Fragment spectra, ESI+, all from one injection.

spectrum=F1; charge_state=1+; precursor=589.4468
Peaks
67.055 <20.0> "C5H7+"
81.071 <25.5> "C6H9+"
93.070 <12.1> "C7H9+"
95.086 <9.5> "C7H11+"
107.086 <9.7> "C8H11+"
109.102 <13.0> "C8H13+"
121.102 <13.0> "C9H13+"
123.117 <36.7> "C9H15+"
147.117 <10.5> "C11H15+"
149.133 <15.5> "C11H17+"
153.091 <9.4> "C9H13O2+"
163.148 <17.3> "C12H19+"
193.123 <11.9> "C12H17O2+"
207.138 <26.1> "C13H19O2+"
217.195 <26.3> "C16H25+"
241.195 <21.2> "C18H25+"
259.206 <20.8> "C18H27O+"
277.216 <100.0> "C18H29O2+"
-> The ion is C36H61O6+. Retention 2687 s.

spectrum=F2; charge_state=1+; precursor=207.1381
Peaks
93.070 <3.8> "C7H9+"
145.101 <5.9> "C11H13+ (C2H6O2 lost)"
147.117 <83.4> "C11H15+ (C2H4O2 lost)"
148.120 <4.2>
150.027 <3.8>
161.132 <10.5> "C12H17+ (CH2O2 lost)"
171.117 <39.9> "C13H15+ (2 H2O lost)"
189.127 <38.0> "C13H17O+ (H2O lost)"
207.138 <100.0> "precursor"
-> The ion is C13H19O2+. Retention 2688 s.

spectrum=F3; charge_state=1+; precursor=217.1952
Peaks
69.071 <4.1> "C5H9+"
81.071 <4.3> "C6H9+"
91.055 <4.2> "C7H7+"
95.086 <5.0> "C7H11+"
105.070 <5.0> "C8H9+"
107.086 <3.4> "C8H11+"
109.102 <3.5> "C8H13+"
111.117 <6.9> "C8H15+"
119.086 <8.6> "C9H11+ (C7H14 lost)"
121.101 <6.7> "C9H13+ (C7H12 lost)"
123.117 <3.6> "C9H15+ (C7H10 lost)"
133.101 <19.8> "C10H13+ (C6H12 lost)"
135.117 <7.3> "C10H15+ (C6H10 lost)"
147.117 <14.8> "C11H15+ (C5H10 lost)"
161.132 <11.0> "C12H17+ (C4H8 lost)"
175.148 <6.3> "C13H19+ (C3H6 lost)"
176.972 <6.1>
217.195 <100.0> "precursor"
-> The ion is C16H25+. Retention 2698 s.

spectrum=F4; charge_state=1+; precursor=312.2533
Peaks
67.055 <56.8>
81.071 <66.0> "C6H9+"
93.070 <32.2> "C7H9+"
95.086 <16.6> "C7H11+"
107.086 <18.6> "C8H11+"
109.102 <24.2> "C8H13+"
121.101 <25.3> "C9H13+"
123.117 <76.6> "C9H15+"
135.117 <16.7> "C10H15+"
147.117 <18.5> "C11H15+"
149.133 <21.4> "C11H17+"
163.148 <33.8> "C12H19+"
193.122 <19.0>
207.138 <36.5>
217.195 <38.8> "C16H25+ (C2H9NO3 lost)"
241.195 <27.4> "C18H25+ (H9NO3 lost)"
259.206 <28.1> "C18H27O+ (2 H2O + NH3 lost)"
277.216 <100.0> "C18H29O2+ (H2O + NH3 lost)"
-> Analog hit: 2-(7-hydroxy-6-methyloctyl)-2H-furan-5-one | CC(O)C(C)CCCCCC1C=CC(=O)O1 | [M+NH4]+ | delta +68.0626 | +C5H8. Ion C18H34NO3+, neutral C18H30O3. The formula is firmer than the structure. Retention 2706 s.

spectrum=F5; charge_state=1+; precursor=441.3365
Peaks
89.060 <18.8>
131.086 <10.4> "C10H11+"
133.086 <15.1>
147.117 <29.0> "C11H15+"
149.132 <13.3> "C11H17+"
161.132 <18.0> "C12H17+"
163.148 <8.8> "C12H19+"
165.055 <15.3> "C9H9O3+"
165.127 <100.0> "C11H17O+"
173.132 <11.9> "C13H17+"
191.143 <17.8> "C13H19O+"
231.174 <12.3> "C16H23O+"
245.190 <9.4> "C17H25O+"
257.190 <10.9>
277.071 <19.2>
281.190 <7.9> "C20H25O+"
405.315 <23.2> "C29H41O+ (2 H2O lost)"
423.326 <11.3> "C29H43O2+ (H2O lost)"
-> The ion is C29H45O3+. Retention 2708 s.

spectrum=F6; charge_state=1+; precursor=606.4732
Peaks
67.055 <9.2> "C5H7+"
81.071 <14.0> "C6H9+"
109.102 <6.6> "C8H13+"
121.101 <4.5> "C9H13+"
123.117 <34.8> "C9H15+"
149.133 <5.0> "C11H17+"
153.091 <4.4> "C9H13O2+"
163.148 <7.7> "C12H19+"
193.122 <5.4> "C12H17O2+"
207.138 <11.9> "C13H19O2+"
217.195 <8.1> "C16H25+"
241.195 <9.1> "C18H25+"
259.206 <11.9> "C18H27O+"
277.216 <100.0> "C18H29O2+"
278.220 <5.3>
-> Ion C36H64NO6+; neutral C36H60O6, RDBE 7; structure open. Retention 2718 s.

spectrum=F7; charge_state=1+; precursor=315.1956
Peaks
91.055 <13.1>
92.058 <7.3>
149.023 <5.0>
149.060 <5.4>
150.027 <4.2>
187.112 <47.4> "C13H15O+"
188.115 <2.0>
227.143 <2.3> "C16H19O+ (C4H8O2 lost)"
245.117 <2.1>
255.174 <1.9>
269.190 <8.9> "C19H25O+ (CH2O2 lost)"
297.185 <5.3>
315.195 <100.0> "precursor"
-> Tentative: 1,4a-dimethyl-9-oxo-7-propan-2-yl-3,4,10,10a-tetrahydro-2H-phenanthrene-1-carboxylic acid (C20H26O3, [M+H]+), CC(C)c1ccc2c(c1)C(=O)CC1C(C)(C(=O)O)CCCC21C, or a close isomer. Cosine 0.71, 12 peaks. Retention 2747 s.

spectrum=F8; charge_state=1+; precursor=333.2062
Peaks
109.102 <17.9> "C8H13+"
123.117 <9.7> "C9H15+"
135.081 <15.6> "C9H11O+"
137.096 <8.7> "C9H13O+"
149.060 <39.1> "C9H9O2+"
163.075 <11.1> "C10H11O2+"
181.086 <17.4> "C10H13O3+"
219.138 <33.9> "C14H19O2+"
245.117 <19.7> "C15H17O3+ (C5H12O lost)"
255.174 <22.5> "C18H23O+ (C2H6O3 lost)"
263.128 <14.9> "C15H19O4+ (C5H10 lost)"
269.190 <28.4> "C19H25O+ (CH2O2 + H2O lost)"
273.185 <34.4> "C18H25O2+ (C2H4O2 lost)"
287.201 <43.3> "C19H27O2+ (CH2O2 lost)"
297.185 <27.1> "C20H25O2+ (2 H2O lost)"
315.195 <100.0> "C20H27O3+ (H2O lost)"
316.199 <9.2>
333.206 <81.8> "precursor"
-> The ion is C20H29O4+. Retention 2754 s.

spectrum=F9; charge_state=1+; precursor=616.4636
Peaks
57.071 <7.5> "C4H9+"
71.086 <15.7> "C5H11+"
73.065 <6.5> "C4H9O+"
85.102 <22.5> "C6H13+"
87.045 <7.5> "C4H7O2+"
89.060 <100.0> "C4H9O2+"
117.091 <9.6> "C6H13O2+"
131.070 <4.1> "C6H11O3+"
133.086 <72.9> "C6H13O3+"
141.164 <4.8>
177.112 <25.0> "C8H17O4+"
185.190 <4.5> "C12H25O+"
229.216 <7.9> "C14H29O2+"
273.242 <4.3>
317.211 <15.5>
-> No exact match. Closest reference: Polidocanol, CCCCCCCCCCCCOCCOCCOCCOCCOCCOCCOCCOCCOCCO ([M+NH4]+ 600.4681), shifted by +15.9949 (+O). Likely C30H62O11, observed as [M+NH4]+. Reads as an extra oxygen (hydroxylated or oxidized form). The link is tentative. Retention 2762 s.

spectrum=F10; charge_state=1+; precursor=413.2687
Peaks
107.086 <20.1> "C8H11+"
109.102 <29.1> "C8H13+"
121.101 <23.6> "C9H13+"
127.039 <52.7> "C6H7O3+"
127.112 <21.4> "C8H15O+"
135.117 <48.9> "C10H15+"
139.039 <100.0> "C7H7O3+"
153.055 <26.6> "C8H9O3+"
153.127 <27.9> "C10H17O+"
179.070 <23.3> "C10H11O3+"
193.086 <33.9> "C11H13O3+"
205.086 <54.0> "C12H13O3+"
217.086 <36.8> "C13H13O3+"
219.102 <47.4> "C13H15O3+"
245.117 <27.8> "C15H17O3+"
271.133 <19.5> "C17H19O3+"
273.148 <41.1>
413.269 <57.5> "precursor"
-> The ion is C26H37O4+. Retention 2768 s.

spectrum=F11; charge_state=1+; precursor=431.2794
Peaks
109.102 <28.0> "C8H13+"
121.101 <24.4> "C9H13+"
127.039 <51.6> "C6H7O3+"
127.112 <20.5> "C8H15O+"
135.117 <51.2> "C10H15+"
139.039 <100.0> "C7H7O3+"
153.055 <21.9> "C8H9O3+"
153.127 <27.6> "C10H17O+"
179.070 <26.5> "C10H11O3+"
193.086 <38.5> "C11H13O3+"
205.086 <60.8> "C12H13O3+"
217.086 <35.7> "C13H13O3+"
219.102 <52.0> "C13H15O3+"
245.117 <30.4> "C15H17O3+"
259.133 <20.8> "C16H19O3+"
271.133 <21.0> "C17H19O3+"
273.148 <41.9> "C17H21O3+"
413.269 <57.2> "C26H37O4+ (H2O lost)"
-> The ion is C26H39O5+. Retention 2770 s.

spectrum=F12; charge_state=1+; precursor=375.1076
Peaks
95.050 <4.1> "C6H7O+"
97.029 <24.4> "C5H5O2+"
123.044 <6.0> "C7H7O2+"
124.052 <61.3> "C7H8O2+•"
125.060 <53.7> "C7H9O2+"
139.039 <11.8> "C7H7O3+"
140.047 <33.5> "C7H8O3+•"
151.039 <18.0> "C8H7O3+"
243.065 <8.6> "C14H11O4+"
259.060 <11.5> "C14H11O5+"
260.068 <24.7> "C14H12O5+•"
277.071 <6.7> "C14H13O6+ (C5H6O2 lost)"
278.078 <100.0> "C14H14O6+•"
333.151 <15.4>
334.154 <4.4>
357.097 <5.2>
375.107 <80.1> "precursor"
-> C19H19O8+; most likely C19H18O8 as [M+H]+. No structure assigned. Class: Benzene and substituted derivatives. Retention 2773 s.

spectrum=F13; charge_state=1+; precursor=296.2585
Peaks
67.055 <52.7> "C5H7+"
81.070 <96.3> "C6H9+"
93.070 <21.4> "C7H9+"
95.086 <100.0> "C7H11+"
107.086 <19.4> "C8H11+"
109.101 <46.7> "C8H13+"
121.101 <26.0> "C9H13+"
123.117 <38.7> "C9H15+"
135.117 <20.8> "C10H15+"
137.132 <33.2> "C10H17+"
147.117 <17.4> "C11H15+"
149.132 <22.0> "C11H17+"
151.148 <18.8> "C11H19+"
173.133 <21.4>
195.138 <23.4> "C12H19O2+"
209.154 <19.6> "C13H21O2+ (C5H13N lost)"
277.216 <37.4>
279.232 <78.2>
-> The ion is C18H34NO2+. Retention 2781 s.

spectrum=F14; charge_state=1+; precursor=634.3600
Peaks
72.082 <28.7> "C4H10N+"
86.097 <35.1> "C5H12N+"
136.076 <21.7> "C8H10NO+"
174.055 <15.8> "C10H8NO2+"
185.165 <13.1> "C10H21N2O+"
213.160 <23.7> "C11H21N2O2+"
235.144 <17.2> "C13H19N2O2+"
242.118 <14.6> "C15H16NO2+"
249.160 <66.3> "C14H21N2O2+"
263.139 <27.0>
277.155 <100.0>
290.150 <39.0> "C15H20N3O3+"
332.160 <13.7> "C17H22N3O4+"
346.176 <20.9> "C18H24N3O4+"
354.145 <16.1>
376.223 <21.8> "C20H30N3O4+"
453.213 <11.9> "C24H29N4O5+"
467.229 <18.4> "C25H31N4O5+"
-> C35H48N5O6+; most likely C35H47N5O6 as [M+H]+. No structure assigned. Class: Carboxylic acids and derivatives. Retention 2782 s.

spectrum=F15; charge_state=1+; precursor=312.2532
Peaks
67.055 <25.3> "C5H7+"
81.070 <30.1> "C6H9+"
91.055 <100.0> "C7H7+"
93.070 <13.2> "C7H9+"
107.086 <8.7> "C8H11+"
109.101 <10.4> "C8H13+"
121.101 <12.2> "C9H13+"
123.117 <35.7> "C9H15+"
147.117 <8.2> "C11H15+"
149.023 <51.0>
149.132 <10.8> "C11H17+"
163.148 <15.7> "C12H19+"
193.122 <9.6>
207.138 <17.8>
217.195 <18.2> "C16H25+ (C2H9NO3 lost)"
241.195 <13.6> "C18H25+ (H9NO3 lost)"
259.206 <13.5> "C18H27O+ (2 H2O + NH3 lost)"
277.216 <50.4>
-> The ion is C18H34NO3+. Retention 2789 s.

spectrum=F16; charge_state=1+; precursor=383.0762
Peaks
85.029 <8.9> "C4H5O2+"
88.076 <6.5>
89.060 <7.4>
133.086 <5.2>
259.024 <8.8> "C13H7O6+"
271.060 <7.9> "C15H11O5+"
299.055 <83.5> "C16H11O6+ (C4H4O2 lost)"
315.050 <9.9> "C16H11O7+ (C4H4O lost)"
323.055 <10.1> "C18H11O6+ (C2H4O2 lost)"
325.034 <7.5>
337.071 <11.3>
341.066 <39.1> "C18H13O7+ (C2H2O lost)"
343.045 <100.0> "C17H11O8+ (C3H4 lost)"
344.048 <5.2>
355.081 <5.7> "C19H15O7+ (CO lost)"
365.065 <4.7>
383.076 <51.2> "precursor"
-> C20H15O8+; most likely C20H14O8 as [M+H]+. No structure assigned. Retention 2793 s.

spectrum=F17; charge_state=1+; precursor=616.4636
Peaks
57.071 <8.0> "C4H9+"
71.086 <18.1> "C5H11+"
73.066 <7.1> "C4H9O+"
85.102 <24.0> "C6H13+"
87.045 <7.6> "C4H7O2+"
89.060 <100.0> "C4H9O2+"
117.091 <8.9> "C6H13O2+"
133.086 <74.2> "C6H13O3+"
141.164 <5.5>
177.112 <24.7> "C8H17O4+"
185.190 <4.2> "C12H25O+"
198.128 <4.5>
221.138 <4.2> "C10H21O5+"
229.216 <7.7> "C14H29O2+"
273.243 <4.4> "C16H33O3+"
317.211 <8.3>
-> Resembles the [M+NH4]+ spectrum of Polidocanol (CCCCCCCCCCCCOCCOCCOCCOCCOCCOCCOCCOCCOCCO, m/z 600.4681); the precursor differs by +O. Ion C30H66NO11+, neutral C30H62O11. Likely change: an extra oxygen (hydroxylated or oxidized form). The formula is firmer than the structure. Retention 2794 s.

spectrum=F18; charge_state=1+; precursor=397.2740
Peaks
89.060 <13.9>
109.102 <13.4> "C8H13+"
123.117 <9.7> "C9H15+"
133.086 <13.5>
135.117 <12.3> "C10H15+"
139.039 <100.0> "C7H7O3+"
149.133 <13.0> "C11H17+"
175.148 <8.8> "C13H19+"
177.164 <10.6> "C13H21+"
181.086 <17.1> "C10H13O3+"
202.217 <13.3>
203.180 <22.6> "C15H23+"
207.102 <15.8> "C12H15O3+"
247.133 <16.4> "C15H19O3+"
259.242 <19.5> "C19H31+"
261.149 <9.5> "C16H21O3+"
273.039 <11.0>
397.274 <53.8> "precursor"
-> The ion is C26H37O3+. Retention 2811 s.

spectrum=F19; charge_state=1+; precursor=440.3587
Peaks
57.071 <6.3> "C4H9+"
71.086 <15.0> "C5H11+"
85.102 <21.0> "C6H13+"
87.045 <4.3> "C4H7O2+"
89.060 <100.0> "C4H9O2+"
133.086 <82.7> "C6H13O3+"
141.164 <4.5> "C10H21+"
165.055 <15.3>
177.112 <30.6> "C8H17O4+"
195.123 <5.4> "C8H19O5+"
229.216 <9.0> "C14H29O2+"
239.149 <5.7> "C10H23O6+"
259.060 <7.3>
273.242 <4.6>
277.071 <14.9>
283.175 <36.6> "C12H27O7+"
317.211 <4.0>
423.332 <13.8> "C22H47O7+ (NH3 lost)"
-> C22H50NO7+; most likely C22H46O7 as [M+NH4]+. No structure assigned. Class: Organooxygen compounds. Retention 2816 s.
Candidates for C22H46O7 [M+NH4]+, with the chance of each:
  0.52 CCCCCCCCCCOCCOCCOCCOCCOCCOCCO
  0.06 CC(C)CCCCCCCOCCOCCOCCOCCOCCOCCO
  0.42 not listed

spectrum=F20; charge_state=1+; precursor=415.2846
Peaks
109.102 <12.1> "C8H13+"
121.101 <9.1> "C9H13+"
123.117 <9.2> "C9H15+"
127.039 <7.2> "C6H7O3+"
135.117 <11.7> "C10H15+"
137.133 <8.0> "C10H17+"
139.039 <100.0> "C7H7O3+"
149.133 <14.3> "C11H17+"
181.086 <11.8> "C10H13O3+"
203.180 <14.7> "C15H23+"
207.102 <10.5> "C12H15O3+"
247.133 <12.0> "C15H19O3+"
259.242 <9.3> "C19H31+"
261.149 <8.0> "C16H21O3+"
275.164 <8.6> "C17H23O3+"
277.071 <7.3>
397.274 <27.5> "C26H37O3+ (H2O lost)"
415.285 <8.1> "precursor"
-> The ion is C26H39O4+. Retention 2817 s.

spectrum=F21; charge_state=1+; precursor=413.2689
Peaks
109.102 <32.4> "C8H13+"
115.076 <86.3> "C6H11O2+"
127.039 <43.0> "C6H7O3+"
135.117 <46.7> "C10H15+"
139.039 <100.0> "C7H7O3+"
153.127 <28.7> "C10H17O+"
193.086 <33.7> "C11H13O3+"
205.086 <58.5> "C12H13O3+"
217.086 <38.1> "C13H13O3+"
219.102 <42.8> "C13H15O3+"
245.117 <27.9> "C15H17O3+"
273.149 <41.0> "C17H21O3+"
281.102 <46.9>
321.006 <66.7>
350.009 <25.7>
377.066 <39.1>
395.076 <62.2>
413.268 <53.3> "precursor"
-> The ion is C26H37O4+. Retention 2818 s.

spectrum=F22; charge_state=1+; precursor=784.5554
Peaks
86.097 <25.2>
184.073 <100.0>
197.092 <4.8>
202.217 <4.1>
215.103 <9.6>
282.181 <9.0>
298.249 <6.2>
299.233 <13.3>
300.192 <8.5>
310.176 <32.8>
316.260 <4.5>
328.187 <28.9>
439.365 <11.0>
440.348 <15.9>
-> No annotation. Retention 2824 s.

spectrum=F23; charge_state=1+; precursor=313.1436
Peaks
67.055 <7.1> "C5H7+"
81.071 <8.5> "C6H9+"
91.055 <100.0> "C7H7+"
123.117 <9.2> "C9H15+"
149.023 <50.2> "C8H5O3+"
163.148 <4.2>
207.138 <4.5>
217.195 <4.8>
277.216 <12.0>
-> [M+H]+ of C19H20O4: Benzyl butyl phthalate, CCCCOC(=O)c1ccccc1C(=O)OCc1ccccc1, or an isomer much like it. Class: Benzene and substituted derivatives. Retention 2831 s.
Candidates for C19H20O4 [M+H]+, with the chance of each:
  0.44 Benzyl butyl phthalate, CCCCOC(=O)c1ccccc1C(=O)OCc1ccccc1
  0.56 not listed

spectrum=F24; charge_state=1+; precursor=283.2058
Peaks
81.071 <7.1> "C6H9+"
95.086 <3.4> "C7H11+"
155.086 <11.4> "C12H11+"
171.117 <4.1> "C13H15+"
185.133 <3.8> "C14H17+ (C6H10O lost)"
187.112 <9.2> "C13H15O+ (C7H12 lost)"
195.117 <17.2> "C15H15+ (C5H12O lost)"
201.128 <4.8> "C14H17O+ (C6H10 lost)"
209.133 <5.8> "C16H17+ (C4H10O lost)"
213.128 <12.5> "C15H17O+ (C5H10 lost)"
223.148 <5.1> "C17H19+ (C3H8O lost)"
225.164 <19.6> "C17H21+ (C3H6O lost)"
227.143 <7.1> "C16H19O+ (C4H8 lost)"
239.180 <4.8> "C18H23+ (C2H4O lost)"
241.195 <11.3> "C18H25+ (C2H2O lost)"
255.211 <4.5> "C19H27+ (CO lost)"
265.195 <20.6> "C20H25+ (H2O lost)"
283.206 <100.0> "precursor"
-> The ion is C20H27O+. Retention 2831 s.

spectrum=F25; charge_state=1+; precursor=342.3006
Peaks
60.045 <29.4> "C2H6NO+"
95.086 <5.4> "C7H11+"
102.055 <12.4> "C4H8NO2+"
105.034 <9.0> "C7H5O+"
121.101 <4.6> "C9H13+"
137.060 <7.2> "C8H9O2+"
163.075 <46.8>
264.269 <33.0> "C18H34N+ (C2H6O3 lost)"
265.253 <23.5> "C18H33O+ (C2H7NO2 lost)"
282.279 <58.3> "C18H36NO+ (C2H4O2 lost)"
283.206 <21.4>
300.290 <14.1>
301.141 <44.8>
306.279 <6.3>
324.290 <27.2> "C20H38NO2+ (H2O lost)"
325.107 <14.6>
325.216 <8.1>
342.300 <100.0> "precursor"
-> The ion is C20H40NO3+. Retention 2832 s.

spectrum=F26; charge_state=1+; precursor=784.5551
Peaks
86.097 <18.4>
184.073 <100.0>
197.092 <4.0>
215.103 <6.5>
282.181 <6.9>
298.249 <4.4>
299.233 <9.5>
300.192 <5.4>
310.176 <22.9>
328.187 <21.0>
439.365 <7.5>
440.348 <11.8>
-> Unassigned. Retention 2840 s.

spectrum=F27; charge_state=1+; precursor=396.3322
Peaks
57.071 <6.2> "C4H9+"
71.086 <15.7> "C5H11+"
85.102 <21.2> "C6H13+"
89.060 <100.0> "C4H9O2+"
100.113 <9.4>
133.086 <87.2> "C6H13O3+"
139.039 <4.1>
141.164 <4.9> "C10H21+"
151.097 <9.3> "C6H15O4+"
177.112 <19.7> "C8H17O4+"
195.123 <7.5> "C8H19O5+"
229.216 <6.3>
239.149 <59.8> "C10H23O6+"
379.306 <24.5> "C20H43O6+ (NH3 lost)"
-> C20H46NO6+; most likely C20H42O6 as [M+NH4]+. No structure assigned. Class: Organooxygen compounds. Retention 2844 s.
Candidates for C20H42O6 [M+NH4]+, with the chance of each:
  0.52 2-[2-[2-[2-(2-decoxyethoxy)ethoxy]ethoxy]ethoxy]ethanol, CCCCCCCCCCOCCOCCOCCOCCOCCO
  0.06 CCCCC(C)CCCCOCCOCCOCCOCCOCCO
  0.05 CCCCCCC(C)CCOCCOCCOCCOCCOCCO
  0.04 CC(C)CCCCCCCOCCOCCOCCOCCOCCO
  0.04 CCCCCC(C)CCCOCCOCCOCCOCCOCCO
  0.29 not listed

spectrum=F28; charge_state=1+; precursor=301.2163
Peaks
109.102 <7.8> "C8H13+"
159.117 <5.7> "C12H15+"
163.075 <21.4> "C10H11O2+"
171.117 <5.9> "C13H15+"
173.133 <5.0> "C13H17+"
175.148 <8.4> "C13H19+"
185.133 <5.2> "C14H17+"
195.117 <5.3>
199.148 <5.2> "C15H19+"
217.159 <19.2> "C15H21O+ (C5H8O lost)"
225.164 <9.4> "C17H21+ (C3H8O2 lost)"
241.195 <14.8> "C18H25+ (C2H4O2 lost)"
243.174 <9.8> "C17H23O+ (C3H6O lost)"
255.211 <9.1> "C19H27+ (CH2O2 lost)"
259.206 <10.6> "C18H27O+ (C2H2O lost)"
265.195 <9.4> "C20H25+ (2 H2O lost)"
283.206 <36.5> "C20H27O+ (H2O lost)"
301.216 <100.0> "precursor"
-> The ion is C20H29O2+. Retention 2844 s.

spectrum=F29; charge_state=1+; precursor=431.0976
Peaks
98.985 <5.8>
109.102 <8.2>
121.101 <5.8> "C9H13+"
124.052 <40.3> "C7H8O2+•"
125.060 <100.0> "C7H9O2+"
127.039 <12.0> "C6H7O3+"
135.117 <10.3>
139.039 <36.1> "C7H7O3+"
146.081 <7.2>
153.127 <5.8>
193.086 <7.4> "C11H13O3+"
205.086 <14.4> "C12H13O3+"
217.086 <6.6> "C13H13O3+"
219.102 <10.2> "C13H15O3+"
231.029 <6.6> "C12H7O5+"
273.148 <9.3>
413.269 <14.7>
431.097 <47.3> "precursor"
-> Ion formula probably C21H19O10+. Retention 2844 s.

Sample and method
Organism or sample type: Aspergillus nidulans
Acquired on: Q Exactive
Preparation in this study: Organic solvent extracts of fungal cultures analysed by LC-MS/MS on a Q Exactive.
Sample: genotype: rpdA knockdown; strain: FGSC A4; extract: organic solvent extract
Data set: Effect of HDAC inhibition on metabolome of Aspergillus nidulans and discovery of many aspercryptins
Tags: HDAC inhibition, natural products, Secondary Metabolites, aspercryptin, fellutamide
